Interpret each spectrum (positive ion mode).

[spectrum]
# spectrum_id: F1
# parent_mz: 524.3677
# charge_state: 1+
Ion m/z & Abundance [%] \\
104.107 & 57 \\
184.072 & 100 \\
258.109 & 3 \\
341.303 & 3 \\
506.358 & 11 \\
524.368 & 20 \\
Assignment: [M+H]+ of LPC 18:0, C26H54NO7P (rule-based lipid annotation). The spectrum gives chain length, not branching or attachment site. Eluted at 1396 s.
Assigned peaks: 104.107: C5H14NO+; 184.072: C5H15NO4P+; 506.358: C26H53NO6P+ (loss of H2O); 524.368: precursor

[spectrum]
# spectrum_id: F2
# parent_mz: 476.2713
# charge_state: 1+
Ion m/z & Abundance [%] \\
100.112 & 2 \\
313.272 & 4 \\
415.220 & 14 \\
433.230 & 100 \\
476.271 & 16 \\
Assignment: Likely formula C21H44NO7P ([M+Na]+, ion C21H44NNaO7P+). Likely class: Glycerophospholipids. Eluted at 1024 s.
Assigned peaks: 313.272: C19H37O3+; 415.220: C19H37NaO6P+ (loss of C2H7NO); 433.230: C19H39NaO7P+ (loss of C2H5N); 476.271: precursor

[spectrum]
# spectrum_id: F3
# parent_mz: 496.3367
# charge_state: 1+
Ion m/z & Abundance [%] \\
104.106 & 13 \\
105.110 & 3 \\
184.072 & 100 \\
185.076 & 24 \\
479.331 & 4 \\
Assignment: Level 3: LPC 16:0 | C24H50NO7P | [M+H]+. Eluted at 937 s.
Assigned peaks: 104.106: C5H14NO+; 184.072: C5H15NO4P+

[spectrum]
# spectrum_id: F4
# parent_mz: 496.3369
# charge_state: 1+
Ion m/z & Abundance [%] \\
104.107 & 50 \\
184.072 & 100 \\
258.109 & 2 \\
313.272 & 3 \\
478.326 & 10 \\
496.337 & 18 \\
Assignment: Level 3: LPC 16:0 | C24H50NO7P | [M+H]+. Eluted at 1151 s.
Assigned peaks: 104.107: C5H14NO+; 184.072: C5H15NO4P+; 478.326: C24H49NO6P+ (loss of H2O); 496.337: precursor

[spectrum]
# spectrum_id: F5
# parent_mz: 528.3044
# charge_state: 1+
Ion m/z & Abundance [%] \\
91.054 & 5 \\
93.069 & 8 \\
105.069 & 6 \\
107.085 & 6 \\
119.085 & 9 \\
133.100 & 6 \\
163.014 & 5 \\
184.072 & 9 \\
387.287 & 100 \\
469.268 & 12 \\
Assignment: The ion is C27H47NO7P+. Likely class: Glycerophospholipids. Eluted at 924 s.
Assigned peaks: 91.054: C7H7+; 93.069: C7H9+; 105.069: C8H9+; 107.085: C8H11+; 119.085: C9H11+; 133.100: C10H13+; 163.014: C5H8O4P+; 184.072: C5H15NO4P+; 387.287: C25H39O3+; 469.268: C25H42O6P+ (loss of C2H5NO)

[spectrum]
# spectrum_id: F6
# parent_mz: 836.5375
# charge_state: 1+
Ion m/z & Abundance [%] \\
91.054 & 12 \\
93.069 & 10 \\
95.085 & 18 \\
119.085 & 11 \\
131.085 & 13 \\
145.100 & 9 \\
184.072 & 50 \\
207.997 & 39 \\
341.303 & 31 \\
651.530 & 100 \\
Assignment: Level 3: PS 40:6 | C46H78NO10P | [M+H]+. Eluted at 1113 s.
Assigned peaks: 91.054: C7H7+; 93.069: C7H9+; 95.085: C7H11+; 119.085: C9H11+; 131.085: C10H11+; 145.100: C11H13+; 341.303: C21H41O3+

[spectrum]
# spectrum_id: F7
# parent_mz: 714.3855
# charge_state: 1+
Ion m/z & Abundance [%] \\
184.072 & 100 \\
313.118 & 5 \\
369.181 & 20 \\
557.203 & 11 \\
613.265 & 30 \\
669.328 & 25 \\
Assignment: No annotation. Eluted at 1485 s.

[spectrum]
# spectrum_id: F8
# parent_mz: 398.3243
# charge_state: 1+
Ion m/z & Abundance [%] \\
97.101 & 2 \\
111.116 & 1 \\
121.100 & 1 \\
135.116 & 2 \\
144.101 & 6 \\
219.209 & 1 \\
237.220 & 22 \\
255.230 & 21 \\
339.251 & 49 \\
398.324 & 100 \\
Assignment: The ion is C23H44NO4+. Eluted at 949 s.
Assigned peaks: 97.101: C7H13+; 144.101: C7H14NO2+; 237.220: C16H29O+; 255.230: C16H31O2+; 339.251: C20H35O4+ (loss of C3H9N); 398.324: precursor

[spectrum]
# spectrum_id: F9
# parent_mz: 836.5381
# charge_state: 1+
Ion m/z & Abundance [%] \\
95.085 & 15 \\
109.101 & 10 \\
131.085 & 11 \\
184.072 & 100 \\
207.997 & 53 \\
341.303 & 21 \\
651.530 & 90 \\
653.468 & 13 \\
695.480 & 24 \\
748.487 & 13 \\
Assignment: Lipid: PS 40:6 (C46H78NO10P, [M+H]+). Eluted at 1756 s.
Assigned peaks: 95.085: C7H11+; 109.101: C8H13+; 131.085: C10H11+; 341.303: C21H41O3+; 695.480: C36H72O10P+; 748.487: C42H71NO8P+ (loss of C4H8O2)

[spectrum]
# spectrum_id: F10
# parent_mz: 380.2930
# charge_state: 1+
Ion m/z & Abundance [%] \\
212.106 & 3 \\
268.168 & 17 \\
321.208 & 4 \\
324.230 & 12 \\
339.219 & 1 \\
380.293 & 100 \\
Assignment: Likely formula C26H37NO ([M+H]+, ion C26H38NO+). Eluted at 1390 s.
Assigned peaks: 212.106: C14H14NO+; 268.168: C18H22NO+; 324.230: C22H30NO+ (loss of C4H8); 380.293: precursor
Structure candidates for C26H37NO [M+H]+, most likely first: 22% 2-phenyl-N-(2,4,6-tritert-butylphenyl)acetamide, CC(C)(C)c1cc(C(C)(C)C)c(NC(=O)Cc2ccccc2)c(C(C)(C)C)c1; 4% Cc1ccc(C(=O)Nc2c(C(C)(C)C)cc(C(C)(C)C)cc2C(C)(C)C)cc1 (in silico); 74% other

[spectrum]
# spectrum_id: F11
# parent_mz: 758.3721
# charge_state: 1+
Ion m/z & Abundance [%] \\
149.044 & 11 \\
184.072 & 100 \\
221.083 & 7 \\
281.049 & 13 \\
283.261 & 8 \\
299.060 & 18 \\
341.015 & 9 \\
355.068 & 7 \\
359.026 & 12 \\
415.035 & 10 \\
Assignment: No confident match or formula. Eluted at 1214 s.

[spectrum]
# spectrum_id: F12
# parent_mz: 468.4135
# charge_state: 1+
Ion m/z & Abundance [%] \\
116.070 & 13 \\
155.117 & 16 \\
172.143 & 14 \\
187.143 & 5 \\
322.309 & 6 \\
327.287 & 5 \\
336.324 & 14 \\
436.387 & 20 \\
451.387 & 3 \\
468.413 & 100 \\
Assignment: C27H54N3O3+ fits the precursor and fragments; [M+H]+ of C27H53N3O3. Structure not assigned. Eluted at 1140 s.
Assigned peaks: 116.070: C5H10NO2+; 155.117: C8H15N2O+; 172.143: C8H18N3O+; 187.143: C9H19N2O2+; 322.309: C21H40NO+; 327.287: C20H39O3+; 336.324: C22H42NO+; 436.387: C26H50N3O2+ (loss of CH4O); 451.387: C27H51N2O3+ (loss of NH3); 468.413: precursor

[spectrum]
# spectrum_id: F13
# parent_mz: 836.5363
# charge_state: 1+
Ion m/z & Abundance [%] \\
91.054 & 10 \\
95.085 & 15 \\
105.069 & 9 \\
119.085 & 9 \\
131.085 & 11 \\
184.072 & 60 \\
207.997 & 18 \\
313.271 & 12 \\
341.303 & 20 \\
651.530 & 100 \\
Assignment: [M+H]+ of PS 40:6, C46H78NO10P (rule-based lipid annotation). Eluted at 1288 s.
Assigned peaks: 91.054: C7H7+; 95.085: C7H11+; 105.069: C8H9+; 119.085: C9H11+; 131.085: C10H11+; 313.271: C19H37O3+; 341.303: C21H41O3+

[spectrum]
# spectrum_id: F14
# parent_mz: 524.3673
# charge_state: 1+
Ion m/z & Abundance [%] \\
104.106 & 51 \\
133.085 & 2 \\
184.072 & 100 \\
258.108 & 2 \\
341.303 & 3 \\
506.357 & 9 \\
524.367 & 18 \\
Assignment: [M+H]+ of LPC 18:0, C26H54NO7P (rule-based lipid annotation). Eluted at 1530 s.
Assigned peaks: 104.106: C5H14NO+; 184.072: C5H15NO4P+; 506.357: C26H53NO6P+ (loss of H2O); 524.367: precursor

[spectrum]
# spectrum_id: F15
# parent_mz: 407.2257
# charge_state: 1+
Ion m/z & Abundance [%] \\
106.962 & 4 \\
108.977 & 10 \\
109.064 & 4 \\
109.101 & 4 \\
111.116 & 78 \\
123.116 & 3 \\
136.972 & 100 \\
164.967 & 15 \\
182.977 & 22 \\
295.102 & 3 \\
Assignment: Likely formula C20H38O4S2 ([M+H]+, ion C20H39O4S2+). Eluted at 1555 s.
Assigned peaks: 106.962: C2H3OS2+; 108.977: C2H5OS2+; 109.064: C7H9O+; 109.101: C8H13+; 111.116: C8H15+; 136.972: C3H5O2S2+; 164.967: C4H5O3S2+; 182.977: C4H7O4S2+
Structure candidates for C20H38O4S2 [M+H]+, most likely first: 13% CCCCC(CC)COC(=O)CSSCC(=O)OCC(CC)CCCC; 12% CC(C)CCCCCOC(=O)CSSCC(=O)OCCCCCC(C)C; 6% octyl 2-[(2-octoxy-2-oxoethyl)disulfanyl]acetate, CCCCCCCCOC(=O)CSSCC(=O)OCCCCCCCC; 69% other

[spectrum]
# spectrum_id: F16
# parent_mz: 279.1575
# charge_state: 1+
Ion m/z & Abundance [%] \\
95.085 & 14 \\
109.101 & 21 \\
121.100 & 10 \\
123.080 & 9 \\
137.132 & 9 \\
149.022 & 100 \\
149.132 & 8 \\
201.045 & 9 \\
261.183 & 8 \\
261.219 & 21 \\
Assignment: Likely formula C16H22O4 ([M+H]+, ion C16H23O4+). Eluted at 1727 s.
Assigned peaks: 95.085: C7H11+; 109.101: C8H13+; 121.100: C9H13+; 123.080: C8H11O+; 137.132: C10H17+; 149.022: C8H5O3+; 149.132: C11H17+
Structure candidates for C16H22O4 [M+H]+, most likely first: 30% Dibutyl phthalate, CCCCOC(=O)c1ccccc1C(=O)OCCCC; 5% Diisobutyl phthalate, CC(C)COC(=O)c1ccccc1C(=O)OCC(C)C; 65% other

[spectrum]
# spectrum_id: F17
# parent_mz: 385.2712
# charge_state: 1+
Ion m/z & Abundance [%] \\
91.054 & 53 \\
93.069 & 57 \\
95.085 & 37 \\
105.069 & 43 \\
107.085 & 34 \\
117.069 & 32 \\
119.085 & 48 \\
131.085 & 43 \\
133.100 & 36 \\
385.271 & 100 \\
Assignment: The ion is C25H37O3+. Eluted at 1824 s.
Assigned peaks: 91.054: C7H7+; 93.069: C7H9+; 95.085: C7H11+; 105.069: C8H9+; 107.085: C8H11+; 117.069: C9H9+; 119.085: C9H11+; 131.085: C10H11+; 133.100: C10H13+; 385.271: precursor

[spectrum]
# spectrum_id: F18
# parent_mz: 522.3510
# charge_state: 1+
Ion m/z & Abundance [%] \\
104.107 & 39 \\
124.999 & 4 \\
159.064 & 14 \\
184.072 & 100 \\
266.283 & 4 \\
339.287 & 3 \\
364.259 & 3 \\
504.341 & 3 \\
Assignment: [M+H]+ of LPC 18:1, C26H52NO7P (rule-based lipid annotation). Eluted at 1165 s.
Assigned peaks: 104.107: C5H14NO+; 159.064: C7H11O4+; 184.072: C5H15NO4P+; 266.283: C18H36N+

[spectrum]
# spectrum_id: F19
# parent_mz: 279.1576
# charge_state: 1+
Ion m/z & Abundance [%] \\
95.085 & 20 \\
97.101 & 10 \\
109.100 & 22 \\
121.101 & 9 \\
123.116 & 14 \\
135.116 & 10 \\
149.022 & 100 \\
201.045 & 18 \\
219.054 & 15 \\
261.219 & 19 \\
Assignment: Likely formula C16H22O4 ([M+H]+, ion C16H23O4+). Eluted at 1523 s.
Assigned peaks: 95.085: C7H11+; 97.101: C7H13+; 109.100: C8H13+; 121.101: C9H13+; 123.116: C9H15+; 135.116: C10H15+; 149.022: C8H5O3+
Structure candidates for C16H22O4 [M+H]+, most likely first: 30% Dibutyl phthalate, CCCCOC(=O)c1ccccc1C(=O)OCCCC; 5% Diisobutyl phthalate, CC(C)COC(=O)c1ccccc1C(=O)OCC(C)C; 65% other

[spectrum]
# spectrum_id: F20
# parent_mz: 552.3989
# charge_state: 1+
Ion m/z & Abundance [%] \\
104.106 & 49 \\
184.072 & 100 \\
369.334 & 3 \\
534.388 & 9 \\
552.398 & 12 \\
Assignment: lysophosphatidylcholine; LPC 20:0; C28H58NO7P; [M+H]+. Eluted at 1582 s.
Assigned peaks: 104.106: C5H14NO+; 184.072: C5H15NO4P+; 534.388: C28H57NO6P+ (loss of H2O); 552.398: precursor

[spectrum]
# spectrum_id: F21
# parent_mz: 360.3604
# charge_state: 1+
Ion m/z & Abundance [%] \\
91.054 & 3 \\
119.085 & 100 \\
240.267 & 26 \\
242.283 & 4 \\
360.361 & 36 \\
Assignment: The ion is C25H46N+. Eluted at 1156 s.
Assigned peaks: 119.085: C9H11+; 240.267: C16H34N+; 360.361: precursor

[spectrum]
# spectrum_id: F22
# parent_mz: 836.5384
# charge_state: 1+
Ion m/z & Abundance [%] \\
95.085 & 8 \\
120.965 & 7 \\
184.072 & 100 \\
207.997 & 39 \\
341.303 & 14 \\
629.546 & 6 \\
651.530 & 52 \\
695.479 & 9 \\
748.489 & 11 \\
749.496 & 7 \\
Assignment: phosphatidylserine; PS 40:6; C46H78NO10P; [M+H]+. Eluted at 1562 s.
Assigned peaks: 95.085: C7H11+; 341.303: C21H41O3+; 629.546: C41H73O4+; 748.489: C42H71NO8P+ (loss of C4H8O2)

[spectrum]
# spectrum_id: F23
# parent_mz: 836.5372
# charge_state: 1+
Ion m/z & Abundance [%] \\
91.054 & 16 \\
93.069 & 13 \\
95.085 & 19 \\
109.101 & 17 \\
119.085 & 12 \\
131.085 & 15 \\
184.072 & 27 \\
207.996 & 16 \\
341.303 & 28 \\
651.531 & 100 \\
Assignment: PS 40:6, C46H78NO10P, [M+H]+; phosphatidylserine by its class-specific fragments. Eluted at 986 s.
Assigned peaks: 91.054: C7H7+; 93.069: C7H9+; 95.085: C7H11+; 109.101: C8H13+; 119.085: C9H11+; 131.085: C10H11+; 341.303: C21H41O3+

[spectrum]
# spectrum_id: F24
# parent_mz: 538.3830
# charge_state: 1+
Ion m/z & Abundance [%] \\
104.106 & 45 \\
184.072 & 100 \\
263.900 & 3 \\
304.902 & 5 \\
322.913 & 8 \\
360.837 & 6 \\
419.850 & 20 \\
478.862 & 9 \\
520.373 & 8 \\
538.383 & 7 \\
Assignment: lysophosphatidylcholine; LPC 19:0; C27H56NO7P; [M+H]+. Eluted at 1427 s.
Assigned peaks: 104.106: C5H14NO+; 184.072: C5H15NO4P+; 520.373: C27H55NO6P+ (loss of H2O); 538.383: precursor

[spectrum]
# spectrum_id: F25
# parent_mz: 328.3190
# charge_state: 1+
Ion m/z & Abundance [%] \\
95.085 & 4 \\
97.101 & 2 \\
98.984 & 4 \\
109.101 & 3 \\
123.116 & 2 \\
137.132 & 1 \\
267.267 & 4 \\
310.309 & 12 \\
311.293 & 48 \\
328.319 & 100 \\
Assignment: [M+H]+ of C20H41NO2: NAE 18:0, CCCCCCCCCCCCCCCCCC(=O)NCCO, or an isomer much like it. Likely class: Organonitrogen compounds. Eluted at 1486 s.
Assigned peaks: 95.085: C7H11+; 97.101: C7H13+; 109.101: C8H13+; 123.116: C9H15+; 267.267: C18H35O+ (loss of C2H7NO); 310.309: C20H40NO+ (loss of H2O); 311.293: C20H39O2+ (loss of NH3); 328.319: precursor
Structure candidates for C20H41NO2 [M+H]+, most likely first: 40% NAE 18:0, CCCCCCCCCCCCCCCCCC(=O)NCCO; 60% other

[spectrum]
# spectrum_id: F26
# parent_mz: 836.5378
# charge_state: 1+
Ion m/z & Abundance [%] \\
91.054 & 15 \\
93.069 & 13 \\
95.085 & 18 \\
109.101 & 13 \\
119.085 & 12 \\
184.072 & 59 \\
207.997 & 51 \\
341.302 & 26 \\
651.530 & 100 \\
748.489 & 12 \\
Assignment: phosphatidylserine; PS 40:6; C46H78NO10P; [M+H]+. Sum composition; the individual chains are not resolved. Eluted at 1222 s.
Assigned peaks: 91.054: C7H7+; 93.069: C7H9+; 95.085: C7H11+; 109.101: C8H13+; 119.085: C9H11+; 341.302: C21H41O3+; 748.489: C42H71NO8P+ (loss of C4H8O2)

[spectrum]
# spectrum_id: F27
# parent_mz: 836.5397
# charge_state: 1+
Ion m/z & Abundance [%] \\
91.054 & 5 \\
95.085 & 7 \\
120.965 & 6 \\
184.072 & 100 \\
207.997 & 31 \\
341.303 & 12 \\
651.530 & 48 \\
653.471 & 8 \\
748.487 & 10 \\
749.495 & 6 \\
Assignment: [M+H]+ of PS 40:6, C46H78NO10P (rule-based lipid annotation). Only the total of carbons and double bonds is known. Eluted at 1626 s.
Assigned peaks: 91.054: C7H7+; 95.085: C7H11+; 341.303: C21H41O3+; 748.487: C42H71NO8P+ (loss of C4H8O2)

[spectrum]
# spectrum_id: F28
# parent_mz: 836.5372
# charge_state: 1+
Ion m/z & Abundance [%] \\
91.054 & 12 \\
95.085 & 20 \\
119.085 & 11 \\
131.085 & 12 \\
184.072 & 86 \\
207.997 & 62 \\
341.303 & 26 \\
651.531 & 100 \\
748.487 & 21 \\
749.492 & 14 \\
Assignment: Fragments are those of a phosphatidylserine. Mass fits PS 40:6, C46H78NO10P, as [M+H]+. Eluted at 1884 s.
Assigned peaks: 91.054: C7H7+; 95.085: C7H11+; 119.085: C9H11+; 131.085: C10H11+; 341.303: C21H41O3+; 748.487: C42H71NO8P+ (loss of C4H8O2)

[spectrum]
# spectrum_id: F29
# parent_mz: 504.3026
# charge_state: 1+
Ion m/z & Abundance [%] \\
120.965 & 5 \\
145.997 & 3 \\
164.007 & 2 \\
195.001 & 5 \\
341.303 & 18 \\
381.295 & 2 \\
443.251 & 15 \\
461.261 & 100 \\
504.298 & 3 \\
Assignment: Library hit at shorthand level: LPE 18:0 | C23H48NO7P | [M+Na]+. Eluted at 1300 s.
Assigned peaks: 145.997: C2H6NNaO3P+; 164.007: C2H8NNaO4P+; 195.001: C3H9NaO6P+; 341.303: C21H41O3+; 381.295: C21H42NaO4+; 443.251: C21H41NaO6P+ (loss of C2H7NO); 461.261: C21H43NaO7P+ (loss of C2H5N); 504.298: precursor

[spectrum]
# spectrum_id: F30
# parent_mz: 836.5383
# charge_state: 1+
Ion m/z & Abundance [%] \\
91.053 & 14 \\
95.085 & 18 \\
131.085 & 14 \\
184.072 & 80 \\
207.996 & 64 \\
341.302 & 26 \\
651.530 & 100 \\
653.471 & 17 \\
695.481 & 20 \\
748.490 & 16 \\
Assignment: Level 3: PS 40:6 | C46H78NO10P | [M+H]+. Eluted at 1961 s.
Assigned peaks: 91.053: C7H7+; 95.085: C7H11+; 131.085: C10H11+; 341.302: C21H41O3+; 653.471: C34H70O9P+; 695.481: C36H72O10P+; 748.490: C42H71NO8P+ (loss of C4H8O2)

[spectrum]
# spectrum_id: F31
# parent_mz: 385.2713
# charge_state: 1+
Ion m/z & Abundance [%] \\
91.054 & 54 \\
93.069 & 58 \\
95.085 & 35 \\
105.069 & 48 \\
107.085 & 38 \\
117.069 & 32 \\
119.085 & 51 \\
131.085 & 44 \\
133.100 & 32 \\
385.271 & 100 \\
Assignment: The ion is C25H37O3+. Eluted at 1751 s.
Assigned peaks: 91.054: C7H7+; 93.069: C7H9+; 95.085: C7H11+; 105.069: C8H9+; 107.085: C8H11+; 117.069: C9H9+; 119.085: C9H11+; 131.085: C10H11+; 133.100: C10H13+; 385.271: precursor

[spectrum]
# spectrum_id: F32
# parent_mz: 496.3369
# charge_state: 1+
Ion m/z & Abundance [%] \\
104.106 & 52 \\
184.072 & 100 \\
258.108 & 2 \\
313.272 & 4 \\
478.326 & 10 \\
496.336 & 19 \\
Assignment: lysophosphatidylcholine; LPC 16:0; C24H50NO7P; [M+H]+. Eluted at 1087 s.
Assigned peaks: 104.106: C5H14NO+; 184.072: C5H15NO4P+; 478.326: C24H49NO6P+ (loss of H2O); 496.336: precursor

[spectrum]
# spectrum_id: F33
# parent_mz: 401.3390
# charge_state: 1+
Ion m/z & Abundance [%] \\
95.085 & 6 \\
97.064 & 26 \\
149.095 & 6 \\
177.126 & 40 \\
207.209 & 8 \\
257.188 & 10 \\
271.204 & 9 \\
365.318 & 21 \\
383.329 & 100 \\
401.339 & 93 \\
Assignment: Level 3: C27H44O2 | [M+H]+ | 7-alpha-hydroxy-4-cholesten-3-one or isomer | CC(C)CCCC(C)C1CCC2C3C(O)CC4=CC(=O)CCC4(C)C3CCC12C Ambiguous: 7alpha-Hydroxy-4-cholesten-3-one (CC(C)CCCC(C)C1CCC2C3C(O)C=C4CC(=O)CCC4(C)C3CCC12C) fits too. Eluted at 1634 s.
Assigned peaks: 95.085: C7H11+; 97.064: C6H9O+; 149.095: C10H13O+; 177.126: C12H17O+; 207.209: C15H27+; 257.188: C18H25O+; 271.204: C19H27O+; 365.318: C27H41+ (loss of 2 H2O); 383.329: C27H43O+ (loss of H2O); 401.339: precursor

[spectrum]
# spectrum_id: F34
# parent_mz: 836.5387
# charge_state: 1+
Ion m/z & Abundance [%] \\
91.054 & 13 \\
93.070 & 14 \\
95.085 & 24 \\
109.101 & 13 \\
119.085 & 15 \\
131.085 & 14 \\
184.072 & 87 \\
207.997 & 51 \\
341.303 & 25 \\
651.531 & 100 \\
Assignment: Level 3: PS 40:6 | C46H78NO10P | [M+H]+. Eluted at 1368 s.
Assigned peaks: 91.054: C7H7+; 93.070: C7H9+; 95.085: C7H11+; 109.101: C8H13+; 119.085: C9H11+; 131.085: C10H11+; 341.303: C21H41O3+

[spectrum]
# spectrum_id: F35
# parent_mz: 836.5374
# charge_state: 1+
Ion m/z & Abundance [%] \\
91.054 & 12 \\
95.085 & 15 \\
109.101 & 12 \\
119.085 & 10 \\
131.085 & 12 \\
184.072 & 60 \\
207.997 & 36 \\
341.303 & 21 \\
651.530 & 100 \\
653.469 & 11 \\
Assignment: Lipid: PS 40:6 (C46H78NO10P, [M+H]+). Eluted at 1818 s.
Assigned peaks: 91.054: C7H7+; 95.085: C7H11+; 109.101: C8H13+; 119.085: C9H11+; 131.085: C10H11+; 341.303: C21H41O3+

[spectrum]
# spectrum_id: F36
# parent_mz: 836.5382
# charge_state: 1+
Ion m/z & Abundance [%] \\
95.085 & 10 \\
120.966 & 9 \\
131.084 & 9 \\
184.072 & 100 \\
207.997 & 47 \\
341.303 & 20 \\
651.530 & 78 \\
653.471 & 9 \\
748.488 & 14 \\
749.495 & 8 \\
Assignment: Fragments are those of a phosphatidylserine. Mass fits PS 40:6, C46H78NO10P, as [M+H]+. Eluted at 1501 s.
Assigned peaks: 95.085: C7H11+; 131.084: C10H11+; 341.303: C21H41O3+; 653.471: C34H70O9P+; 748.488: C42H71NO8P+ (loss of C4H8O2)

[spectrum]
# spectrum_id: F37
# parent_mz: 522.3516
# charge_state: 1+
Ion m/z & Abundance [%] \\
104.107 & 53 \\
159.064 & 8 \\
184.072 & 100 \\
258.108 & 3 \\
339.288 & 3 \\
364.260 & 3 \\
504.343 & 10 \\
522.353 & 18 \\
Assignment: [M+H]+ of LPC 18:1, C26H52NO7P (rule-based lipid annotation). Double-bond position and branching are not determined. Eluted at 1071 s.
Assigned peaks: 104.107: C5H14NO+; 159.064: C7H11O4+; 184.072: C5H15NO4P+; 504.343: C26H51NO6P+ (loss of H2O); 522.353: precursor

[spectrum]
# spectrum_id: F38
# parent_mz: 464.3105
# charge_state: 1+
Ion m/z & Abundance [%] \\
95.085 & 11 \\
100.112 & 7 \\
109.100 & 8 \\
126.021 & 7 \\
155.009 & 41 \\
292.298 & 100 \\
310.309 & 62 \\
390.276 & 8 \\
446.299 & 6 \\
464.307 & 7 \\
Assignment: Lipid LPE O-18:2 (C23H46NO6P, [M+H]+); chains and positions are not fixed. Eluted at 1308 s.
Assigned peaks: 95.085: C7H11+; 100.112: C6H14N+; 109.100: C8H13+; 155.009: C3H8O5P+; 292.298: C20H38N+; 310.309: C20H40NO+; 390.276: C20H41NO4P+ (loss of C3H6O2); 446.299: C23H45NO5P+ (loss of H2O); 464.307: precursor

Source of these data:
Sample origin: Mus musculus
Mass spectrometer: LTQ Orbitrap Velos Pro
Preparation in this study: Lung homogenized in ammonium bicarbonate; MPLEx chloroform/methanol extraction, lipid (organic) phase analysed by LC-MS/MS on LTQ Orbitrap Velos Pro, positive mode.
Run details: material: lung; time: 7 days; method: lipidomics LC-MS/MS positive mode, LTQ Orbitrap Velos Pro
Title: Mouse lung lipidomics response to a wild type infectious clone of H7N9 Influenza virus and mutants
